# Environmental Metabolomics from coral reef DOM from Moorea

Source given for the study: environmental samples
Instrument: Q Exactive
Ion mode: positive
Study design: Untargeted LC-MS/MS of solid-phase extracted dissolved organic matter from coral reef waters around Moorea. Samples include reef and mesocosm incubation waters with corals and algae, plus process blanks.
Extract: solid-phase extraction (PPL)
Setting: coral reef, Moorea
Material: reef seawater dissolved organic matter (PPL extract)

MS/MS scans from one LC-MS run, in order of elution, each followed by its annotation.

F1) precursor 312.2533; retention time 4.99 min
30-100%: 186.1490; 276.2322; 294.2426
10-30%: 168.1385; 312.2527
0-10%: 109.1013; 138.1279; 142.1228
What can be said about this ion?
Likely formula C18H33NO3 ([M+H]+, ion C18H34NO3+). Estimated probability 0.87.
Peaks: 312.2527 C18H34NO3+ precursor; 294.2426 C18H32NO2+ loss of H2O; 276.2322 C18H30NO+ loss of 2 H2O; 186.1490 C10H20NO2+; 168.1385 C10H18NO+

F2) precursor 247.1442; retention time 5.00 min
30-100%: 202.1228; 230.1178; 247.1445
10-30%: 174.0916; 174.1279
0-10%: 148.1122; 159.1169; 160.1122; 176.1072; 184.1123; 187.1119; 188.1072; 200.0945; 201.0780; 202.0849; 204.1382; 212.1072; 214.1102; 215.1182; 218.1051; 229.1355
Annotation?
The ion is C14H19N2O2+. Estimated probability 1.00.
Peaks: 247.1445 C14H19N2O2+ precursor; 230.1178 C14H16NO2+ loss of NH3; 215.1182 C13H15N2O+ loss of CH4O; 212.1072 C14H14NO+ loss of H2O + NH3; 202.1228 C13H16NO+ loss of CH3NO; 176.1072 C11H14NO+ loss of C3H5NO; 174.1279 C12H16N+ loss of C2H3NO2; 174.0916 C11H12NO+ loss of C3H7NO

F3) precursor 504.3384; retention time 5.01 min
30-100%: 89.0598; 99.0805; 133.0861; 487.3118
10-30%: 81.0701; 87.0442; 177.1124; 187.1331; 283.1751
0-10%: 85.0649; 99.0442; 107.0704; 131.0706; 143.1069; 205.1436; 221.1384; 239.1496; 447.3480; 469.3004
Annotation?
Likely formula C22H46O11 ([M+NH4]+, ion C22H50NO11+). Class: Organooxygen compounds. Estimated probability 0.99.
Peaks: 487.3118 C22H47O11+ loss of NH3; 283.1751 C12H27O7+; 187.1331 C10H19O3+; 177.1124 C8H17O4+; 143.1069 C8H15O2+; 133.0861 C6H13O3+; 107.0704 C4H11O3+; 99.0805 C6H11O+; 89.0598 C4H9O2+; 87.0442 C4H7O2+; 81.0701 C6H9+

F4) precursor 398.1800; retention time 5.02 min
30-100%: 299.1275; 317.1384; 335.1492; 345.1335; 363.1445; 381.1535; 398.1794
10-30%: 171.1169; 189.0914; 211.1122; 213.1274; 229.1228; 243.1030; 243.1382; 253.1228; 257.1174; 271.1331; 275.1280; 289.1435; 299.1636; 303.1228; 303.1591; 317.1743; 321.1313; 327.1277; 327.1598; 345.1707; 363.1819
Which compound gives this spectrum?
Likely formula C19H24O8 ([M+NH4]+, ion C19H28NO8+). Estimated probability 0.96.
Peaks: 398.1794 C19H28NO8+ precursor; 363.1445 C19H23O7+ loss of H2O + NH3; 345.1335 C19H21O6+ loss of 2 H2O + NH3; 335.1492 C18H23O6+ loss of CH5NO2; 317.1384 C18H21O5+ loss of CH7NO3; 303.1591 C18H23O4+ loss of CH5NO4; 303.1228 C17H19O5+ loss of C2H9NO3; 299.1275 C18H19O4+ loss of CH9NO4; 289.1435 C17H21O4+; 275.1280 C16H19O4+; 271.1331 C17H19O3+; 257.1174 C16H17O3+; 253.1228 C17H17O2+; 243.1382 C16H19O2+; 229.1228 C15H17O2+; 213.1274 C15H17O+; 211.1122 C15H15O+; 189.0914 C12H13O2+; 171.1169 C13H15+

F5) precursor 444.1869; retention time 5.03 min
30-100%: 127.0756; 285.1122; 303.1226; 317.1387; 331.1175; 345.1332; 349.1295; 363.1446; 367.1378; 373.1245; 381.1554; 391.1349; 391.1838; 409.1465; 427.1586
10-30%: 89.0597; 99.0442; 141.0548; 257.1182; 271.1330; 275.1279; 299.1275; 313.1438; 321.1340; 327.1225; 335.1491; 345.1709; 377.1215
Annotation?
The ion is C20H30NO10+. Estimated probability 1.00.
Peaks: 391.1838 C17H29NO9+•; 381.1554 C19H25O8+ loss of CH5NO2; 363.1446 C19H23O7+ loss of CH7NO3; 349.1295 C18H21O7+ loss of C2H9NO3; 345.1332 C19H21O6+ loss of CH9NO4; 335.1491 C18H23O6+; 331.1175 C18H19O6+; 327.1225 C19H19O5+; 321.1340 C17H21O6+; 317.1387 C18H21O5+; 313.1438 C19H21O4+; 303.1226 C17H19O5+; 299.1275 C18H19O4+; 285.1122 C17H17O4+; 275.1279 C16H19O4+; 271.1330 C17H19O3+; 141.0548 C7H9O3+; 127.0756 C7H11O2+; 99.0442 C5H7O2+; 89.0597 C4H9O2+

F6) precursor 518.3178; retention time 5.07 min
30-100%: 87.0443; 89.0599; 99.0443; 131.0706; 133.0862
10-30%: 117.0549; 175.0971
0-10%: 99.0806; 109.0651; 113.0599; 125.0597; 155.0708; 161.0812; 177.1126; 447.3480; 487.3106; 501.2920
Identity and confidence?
Likely formula C22H44O12 ([M+NH4]+, ion C22H48NO12+). Class: Carboxylic acids and derivatives. Estimated probability 0.99.
Chance of each structure for C22H44O12 [M+NH4]+: COC(=O)CCOCCOCCOCCOCCOCCOCCOCCOCCOCCO: 47%; COCCOCCOCCOCCOCCOCCOCCOCCOCCOCCC(=O)O: 4%; other: 49%
Peaks: 501.2920 C22H45O12+ loss of NH3; 177.1126 C8H17O4+; 175.0971 C8H15O4+; 161.0812 C7H13O4+; 133.0862 C6H13O3+; 131.0706 C6H11O3+; 117.0549 C5H9O3+; 99.0806 C6H11O+; 99.0443 C5H7O2+; 89.0599 C4H9O2+; 87.0443 C4H7O2+

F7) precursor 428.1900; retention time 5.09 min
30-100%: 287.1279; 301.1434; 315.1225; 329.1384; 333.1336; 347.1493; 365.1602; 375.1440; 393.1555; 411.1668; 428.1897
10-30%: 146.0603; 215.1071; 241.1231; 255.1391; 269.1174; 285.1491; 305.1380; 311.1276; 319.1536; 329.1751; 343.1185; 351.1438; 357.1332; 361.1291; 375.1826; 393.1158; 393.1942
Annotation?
The ion is C20H30NO9+. Estimated probability 1.00.
Peaks: 428.1897 C20H30NO9+ precursor; 393.1555 C20H25O8+ loss of H2O + NH3; 375.1440 C20H23O7+ loss of 2 H2O + NH3; 365.1602 C19H25O7+ loss of CH5NO2; 361.1291 C19H21O7+ loss of CH9NO2; 357.1332 C20H21O6+ loss of H9NO3; 351.1438 C18H23O7+ loss of C2H7NO2; 347.1493 C19H23O6+ loss of CH7NO3; 343.1185 C19H19O6+ loss of CH11NO3; 333.1336 C18H21O6+ loss of C2H9NO3; 329.1384 C19H21O5+ loss of CH9NO4; 319.1536 C18H23O5+; 315.1225 C18H19O5+; 311.1276 C19H19O4+; 305.1380 C17H21O5+; 301.1434 C18H21O4+; 287.1279 C17H19O4+; 285.1491 C18H21O3+; 269.1174 C17H17O3+; 255.1391 C17H19O2+; 215.1071 C14H15O2+

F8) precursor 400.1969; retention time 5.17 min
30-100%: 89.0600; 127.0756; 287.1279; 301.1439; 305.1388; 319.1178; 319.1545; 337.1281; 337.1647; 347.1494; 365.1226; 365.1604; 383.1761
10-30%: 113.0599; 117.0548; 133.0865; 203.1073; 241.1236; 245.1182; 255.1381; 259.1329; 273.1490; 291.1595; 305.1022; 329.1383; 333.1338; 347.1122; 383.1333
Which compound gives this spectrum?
Likely formula C19H26O8 ([M+NH4]+, ion C19H30NO8+). Estimated probability 0.96.
Peaks: 365.1604 C19H25O7+ loss of H2O + NH3; 347.1494 C19H23O6+ loss of 2 H2O + NH3; 337.1647 C18H25O6+ loss of CH5NO2; 337.1281 C17H21O7+ loss of C2H9NO; 333.1338 C18H21O6+ loss of CH9NO2; 329.1383 C19H21O5+ loss of H9NO3; 319.1545 C18H23O5+ loss of CH7NO3; 319.1178 C17H19O6+ loss of C2H11NO2; 305.1388 C17H21O5+ loss of C2H9NO3; 305.1022 C16H17O6+ loss of C3H13NO2; 301.1439 C18H21O4+ loss of CH9NO4; 291.1595 C17H23O4+; 287.1279 C17H19O4+; 273.1490 C17H21O3+; 259.1329 C16H19O3+; 255.1381 C17H19O2+; 241.1236 C16H17O2+; 203.1073 C13H15O2+; 133.0865 C6H13O3+; 127.0756 C7H11O2+; 117.0548 C5H9O3+; 113.0599 C6H9O2+; 89.0600 C4H9O2+

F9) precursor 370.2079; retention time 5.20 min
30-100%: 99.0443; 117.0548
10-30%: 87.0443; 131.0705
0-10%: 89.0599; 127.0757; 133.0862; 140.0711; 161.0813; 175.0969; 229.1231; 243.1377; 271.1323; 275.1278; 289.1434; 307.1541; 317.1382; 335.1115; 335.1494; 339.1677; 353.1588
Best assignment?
Likely formula C15H28O9 ([M+NH4]+, ion C15H32NO9+). Class: Carboxylic acids and derivatives. Estimated probability 0.97.
Chance of each structure for C15H28O9 [M+NH4]+: COC(=O)CCOCCOCCOCCOCCOCCC(=O)O: 10%; COC(=O)CCOCCOCCOCCOCCOCC(=O)OC: 4%; other: 86%
Peaks: 161.0813 C7H13O4+; 131.0705 C6H11O3+; 117.0548 C5H9O3+; 99.0443 C5H7O2+; 87.0443 C4H7O2+

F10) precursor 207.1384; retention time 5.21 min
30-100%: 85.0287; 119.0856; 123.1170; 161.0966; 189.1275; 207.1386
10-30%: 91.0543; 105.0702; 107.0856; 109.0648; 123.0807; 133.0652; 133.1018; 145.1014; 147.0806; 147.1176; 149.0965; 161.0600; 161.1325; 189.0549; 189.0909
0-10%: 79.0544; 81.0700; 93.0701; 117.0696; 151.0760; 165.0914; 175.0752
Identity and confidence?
The ion is C13H19O2+. Estimated probability 0.99.
Peaks: 207.1386 C13H19O2+ precursor; 189.1275 C13H17O+ loss of H2O; 165.0914 C10H13O2+ loss of C3H6; 161.1325 C12H17+ loss of CH2O2; 161.0966 C11H13O+ loss of C2H6O; 151.0760 C9H11O2+ loss of C4H8; 149.0965 C10H13O+ loss of C3H6O; 147.1176 C11H15+ loss of C2H4O2; 147.0806 C10H11O+ loss of C3H8O; 145.1014 C11H13+ loss of C2H6O2; 133.1018 C10H13+ loss of C3H6O2; 133.0652 C9H9O+ loss of C4H10O; 123.1170 C9H15+ loss of C4H4O2; 123.0807 C8H11O+ loss of C5H8O; 119.0856 C9H11+ loss of C4H8O2; 117.0696 C9H9+ loss of C4H10O2; 109.0648 C7H9O+ loss of C6H10O; 107.0856 C8H11+; 105.0702 C8H9+; 93.0701 C7H9+; 91.0543 C7H7+; 85.0287 C4H5O2+; 81.0700 C6H9+; 79.0544 C6H7+

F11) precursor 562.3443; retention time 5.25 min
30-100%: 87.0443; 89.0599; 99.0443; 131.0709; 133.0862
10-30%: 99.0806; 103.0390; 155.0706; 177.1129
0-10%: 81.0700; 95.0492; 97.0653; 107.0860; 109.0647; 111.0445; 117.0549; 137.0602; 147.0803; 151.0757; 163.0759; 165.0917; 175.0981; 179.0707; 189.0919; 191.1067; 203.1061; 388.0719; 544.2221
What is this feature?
Likely formula C24H48O13 ([M+NH4]+, ion C24H52NO13+). Estimated probability 0.94.
Chance of each structure for C24H48O13 [M+NH4]+: COC(=O)CCOCCOCCOCCOCCOCCOCCOCCOCCOCCOCCO: 47%; other: 53%
Peaks: 203.1061 C13H15O2+; 191.1067 C12H15O2+; 189.0919 C12H13O2+; 179.0707 C10H11O3+; 177.1129 C8H17O4+; 165.0917 C10H13O2+; 163.0759 C10H11O2+; 155.0706 C8H11O3+; 151.0757 C9H11O2+; 147.0803 C10H11O+; 137.0602 C8H9O2+; 133.0862 C6H13O3+; 131.0709 C6H11O3+; 117.0549 C5H9O3+; 111.0445 C6H7O2+; 109.0647 C7H9O+; 107.0860 C8H11+; 103.0390 C4H7O3+; 99.0806 C6H11O+; 99.0443 C5H7O2+; 97.0653 C6H9O+; 95.0492 C6H7O+; 89.0599 C4H9O2+; 87.0443 C4H7O2+; 81.0700 C6H9+

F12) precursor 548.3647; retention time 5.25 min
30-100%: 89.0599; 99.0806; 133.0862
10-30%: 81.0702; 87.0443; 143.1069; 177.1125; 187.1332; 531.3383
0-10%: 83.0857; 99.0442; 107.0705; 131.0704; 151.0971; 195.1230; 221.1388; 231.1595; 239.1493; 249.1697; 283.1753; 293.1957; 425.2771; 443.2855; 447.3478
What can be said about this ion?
Likely formula C24H50O12 ([M+NH4]+, ion C24H54NO12+). Class: Organooxygen compounds. Estimated probability 0.99.
Peaks: 531.3383 C24H51O12+ loss of NH3; 283.1753 C12H27O7+; 249.1697 C12H25O5+; 239.1493 C10H23O6+; 231.1595 C12H23O4+; 187.1332 C10H19O3+; 177.1125 C8H17O4+; 143.1069 C8H15O2+; 133.0862 C6H13O3+; 107.0705 C4H11O3+; 99.0806 C6H11O+; 89.0599 C4H9O2+; 87.0443 C4H7O2+; 81.0702 C6H9+

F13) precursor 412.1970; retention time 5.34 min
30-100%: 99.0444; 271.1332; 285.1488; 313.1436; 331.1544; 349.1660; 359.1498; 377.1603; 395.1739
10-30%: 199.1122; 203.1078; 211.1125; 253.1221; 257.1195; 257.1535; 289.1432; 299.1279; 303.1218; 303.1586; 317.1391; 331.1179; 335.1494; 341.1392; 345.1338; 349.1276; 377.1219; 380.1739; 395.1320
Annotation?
Likely formula C20H26O8 ([M+NH4]+, ion C20H30NO8+). Estimated probability 0.96.
Peaks: 377.1603 C20H25O7+ loss of H2O + NH3; 359.1498 C20H23O6+ loss of 2 H2O + NH3; 349.1660 C19H25O6+ loss of CH5NO2; 349.1276 C18H21O7+ loss of C2H9NO; 345.1338 C19H21O6+ loss of CH9NO2; 341.1392 C20H21O5+ loss of H9NO3; 335.1494 C18H23O6+ loss of C2H7NO2; 331.1544 C19H23O5+ loss of CH7NO3; 331.1179 C18H19O6+ loss of C2H11NO2; 317.1391 C18H21O5+ loss of C2H9NO3; 313.1436 C19H21O4+ loss of CH9NO4; 303.1586 C18H23O4+; 299.1279 C18H19O4+; 289.1432 C17H21O4+; 285.1488 C18H21O3+; 271.1332 C17H19O3+; 257.1535 C17H21O2+; 253.1221 C17H17O2+; 211.1125 C15H15O+; 203.1078 C13H15O2+; 199.1122 C14H15O+; 99.0444 C5H7O2+

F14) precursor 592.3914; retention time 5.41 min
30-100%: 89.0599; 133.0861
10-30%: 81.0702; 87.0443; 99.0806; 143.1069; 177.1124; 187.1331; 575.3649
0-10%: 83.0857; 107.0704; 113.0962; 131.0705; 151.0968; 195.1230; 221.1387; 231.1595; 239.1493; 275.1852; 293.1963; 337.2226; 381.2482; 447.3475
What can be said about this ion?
Likely formula C26H54O13 ([M+NH4]+, ion C26H58NO13+). Class: Organooxygen compounds. Estimated probability 0.99.
Peaks: 575.3649 C26H55O13+ loss of NH3; 239.1493 C10H23O6+; 231.1595 C12H23O4+; 195.1230 C8H19O5+; 187.1331 C10H19O3+; 177.1124 C8H17O4+; 143.1069 C8H15O2+; 133.0861 C6H13O3+; 131.0705 C6H11O3+; 99.0806 C6H11O+; 89.0599 C4H9O2+; 87.0443 C4H7O2+; 81.0702 C6H9+

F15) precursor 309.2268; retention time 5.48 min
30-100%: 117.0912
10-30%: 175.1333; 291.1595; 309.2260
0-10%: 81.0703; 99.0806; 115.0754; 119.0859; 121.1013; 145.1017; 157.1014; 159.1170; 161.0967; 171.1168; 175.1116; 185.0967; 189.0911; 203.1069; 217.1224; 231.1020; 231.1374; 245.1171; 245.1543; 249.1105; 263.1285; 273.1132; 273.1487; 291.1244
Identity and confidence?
Likely formula C15H32O6 ([M+H]+, ion C15H33O6+). Estimated probability 0.96.
Peaks: 309.2260 C15H33O6+ precursor; 175.1333 C9H19O3+; 161.0967 C11H13O+; 159.1170 C12H15+; 157.1014 C12H13+; 145.1017 C11H13+; 121.1013 C9H13+; 119.0859 C9H11+; 117.0912 C6H13O2+; 115.0754 C6H11O2+; 99.0806 C6H11O+; 81.0703 C6H9+

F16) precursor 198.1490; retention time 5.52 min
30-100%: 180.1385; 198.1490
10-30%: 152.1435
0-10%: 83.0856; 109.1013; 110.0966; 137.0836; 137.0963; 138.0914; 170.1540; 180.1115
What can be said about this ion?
The ion is C11H20NO2+. Estimated probability 1.00.
Peaks: 198.1490 C11H20NO2+ precursor; 180.1385 C11H18NO+ loss of H2O; 170.1540 C10H20NO+ loss of CO; 152.1435 C10H18N+ loss of CH2O2; 138.0914 C8H12NO+ loss of C3H8O; 110.0966 C7H12N+ loss of C4H8O2; 109.1013 C8H13+ loss of C3H7NO2

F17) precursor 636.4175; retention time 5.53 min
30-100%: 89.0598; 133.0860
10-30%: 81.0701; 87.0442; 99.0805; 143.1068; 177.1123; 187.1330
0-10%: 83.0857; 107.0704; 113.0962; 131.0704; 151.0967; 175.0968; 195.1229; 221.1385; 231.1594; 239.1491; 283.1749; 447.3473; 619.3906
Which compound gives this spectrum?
Likely formula C28H58O14 ([M+NH4]+, ion C28H62NO14+). Estimated probability 0.99.
Peaks: 619.3906 C28H59O14+ loss of NH3; 231.1594 C12H23O4+; 187.1330 C10H19O3+; 177.1123 C8H17O4+; 143.1068 C8H15O2+; 133.0860 C6H13O3+; 131.0704 C6H11O3+; 99.0805 C6H11O+; 89.0598 C4H9O2+; 87.0442 C4H7O2+; 81.0701 C6H9+

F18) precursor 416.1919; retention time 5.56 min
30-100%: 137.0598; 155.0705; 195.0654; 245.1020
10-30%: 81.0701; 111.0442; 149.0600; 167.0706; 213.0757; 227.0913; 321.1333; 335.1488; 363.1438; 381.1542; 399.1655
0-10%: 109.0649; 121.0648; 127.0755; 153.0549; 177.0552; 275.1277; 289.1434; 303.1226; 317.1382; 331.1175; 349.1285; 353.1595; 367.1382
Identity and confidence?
Likely formula C19H26O9 ([M+NH4]+, ion C19H30NO9+). Estimated probability 0.99.
Peaks: 399.1655 C19H27O9+ loss of NH3; 381.1542 C19H25O8+ loss of H2O + NH3; 367.1382 C18H23O8+ loss of CH7NO; 363.1438 C19H23O7+ loss of 2 H2O + NH3; 353.1595 C18H25O7+ loss of CH5NO2; 349.1285 C18H21O7+ loss of CH9NO2; 335.1488 C18H23O6+ loss of CH7NO3; 331.1175 C18H19O6+ loss of CH11NO3; 321.1333 C17H21O6+ loss of C2H9NO3; 317.1382 C18H21O5+ loss of CH9NO4; 303.1226 C17H19O5+; 289.1434 C17H21O4+; 275.1277 C16H19O4+; 245.1020 C11H17O6+; 227.0913 C11H15O5+; 213.0757 C10H13O5+; 195.0654 C10H11O4+; 177.0552 C10H9O3+; 167.0706 C9H11O3+; 155.0705 C8H11O3+; 153.0549 C8H9O3+; 149.0600 C9H9O2+; 137.0598 C8H9O2+; 127.0755 C7H11O2+; 121.0648 C8H9O+; 111.0442 C6H7O2+; 109.0649 C7H9O+; 81.0701 C6H9+

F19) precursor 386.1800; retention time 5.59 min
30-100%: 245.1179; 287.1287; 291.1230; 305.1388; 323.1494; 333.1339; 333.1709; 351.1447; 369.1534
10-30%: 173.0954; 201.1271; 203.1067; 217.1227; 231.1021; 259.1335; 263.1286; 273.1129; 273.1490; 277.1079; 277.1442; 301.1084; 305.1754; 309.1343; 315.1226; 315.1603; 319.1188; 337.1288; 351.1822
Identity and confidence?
Likely formula C18H24O8 ([M+NH4]+, ion C18H28NO8+). Estimated probability 0.97.
Peaks: 351.1447 C18H23O7+ loss of H2O + NH3; 337.1288 C17H21O7+ loss of CH7NO; 333.1339 C18H21O6+ loss of 2 H2O + NH3; 323.1494 C17H23O6+ loss of CH5NO2; 319.1188 C17H19O6+ loss of CH9NO2; 315.1226 C18H19O5+ loss of H9NO3; 309.1343 C16H21O6+ loss of C2H7NO2; 305.1388 C17H21O5+ loss of CH7NO3; 301.1084 C17H17O5+ loss of CH11NO3; 291.1230 C16H19O5+ loss of C2H9NO3; 287.1287 C17H19O4+ loss of CH9NO4; 277.1442 C16H21O4+; 277.1079 C15H17O5+; 273.1490 C17H21O3+; 273.1129 C16H17O4+; 263.1286 C15H19O4+; 259.1335 C16H19O3+; 245.1179 C15H17O3+; 217.1227 C14H17O2+; 203.1067 C13H15O2+; 201.1271 C14H17O+; 173.0954 C12H13O+

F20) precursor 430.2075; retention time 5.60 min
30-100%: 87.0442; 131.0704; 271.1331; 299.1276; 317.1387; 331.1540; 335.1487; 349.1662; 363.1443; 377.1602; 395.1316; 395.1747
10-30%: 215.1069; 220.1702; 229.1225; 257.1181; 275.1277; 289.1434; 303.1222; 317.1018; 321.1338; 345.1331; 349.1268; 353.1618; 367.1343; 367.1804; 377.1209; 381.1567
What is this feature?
Likely formula C20H28O9 ([M+NH4]+, ion C20H32NO9+). Estimated probability 0.97.
Peaks: 377.1602 C20H25O7+ loss of 2 H2O + NH3; 363.1443 C19H23O7+ loss of CH9NO2; 345.1331 C19H21O6+ loss of CH11NO3; 335.1487 C18H23O6+ loss of C2H9NO3; 331.1540 C19H23O5+ loss of CH9NO4; 321.1338 C17H21O6+; 317.1387 C18H21O5+; 317.1018 C17H17O6+; 303.1222 C17H19O5+; 299.1276 C18H19O4+; 289.1434 C17H21O4+; 271.1331 C17H19O3+; 229.1225 C15H17O2+; 220.1702 C14H22NO+; 215.1069 C14H15O2+; 131.0704 C6H11O3+; 87.0442 C4H7O2+

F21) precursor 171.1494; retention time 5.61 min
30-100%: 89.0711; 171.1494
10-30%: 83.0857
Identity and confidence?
Likely formula C9H18N2O ([M+H]+, ion C9H19N2O+). Estimated probability 0.93.
Chance of each structure for C9H18N2O [M+H]+: 2-amino-N-cyclohexylpropanamide, CC(N)C(=O)NC1CCCCC1: 8%; 2-(methylamino)-N-(1-methylcyclopentyl)acetamide, CNCC(=O)NC1(C)CCCC1: 4%; 1-Cyclohexyl-3-ethylurea, CCNC(=O)NC1CCCCC1: 4%; other: 84%
Peaks: 171.1494 C9H19N2O+ precursor; 89.0711 C3H9N2O+ loss of C6H10; 83.0857 C6H11+ loss of C3H8N2O

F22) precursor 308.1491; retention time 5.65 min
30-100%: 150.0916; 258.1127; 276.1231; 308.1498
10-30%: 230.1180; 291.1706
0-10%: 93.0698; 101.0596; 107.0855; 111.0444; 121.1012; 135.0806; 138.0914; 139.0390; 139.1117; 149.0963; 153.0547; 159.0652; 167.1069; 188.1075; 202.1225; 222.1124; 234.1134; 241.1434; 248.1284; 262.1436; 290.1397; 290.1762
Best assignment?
Likely formula C16H21NO5 ([M+H]+, ion C16H22NO5+). Estimated probability 0.89.
Peaks: 308.1498 C16H22NO5+ precursor; 290.1397 C16H20NO4+ loss of H2O; 276.1231 C15H18NO4+ loss of CH4O; 262.1436 C15H20NO3+ loss of CH2O2; 258.1127 C15H16NO3+ loss of CH6O2; 248.1284 C14H18NO3+ loss of C2H4O2; 230.1180 C14H16NO2+ loss of C2H6O3; 202.1225 C13H16NO+; 167.1069 C10H15O2+; 153.0547 C8H9O3+; 150.0916 C9H12NO+; 149.0963 C10H13O+; 139.0390 C7H7O3+; 138.0914 C8H12NO+; 135.0806 C9H11O+; 121.1012 C9H13+; 107.0855 C8H11+
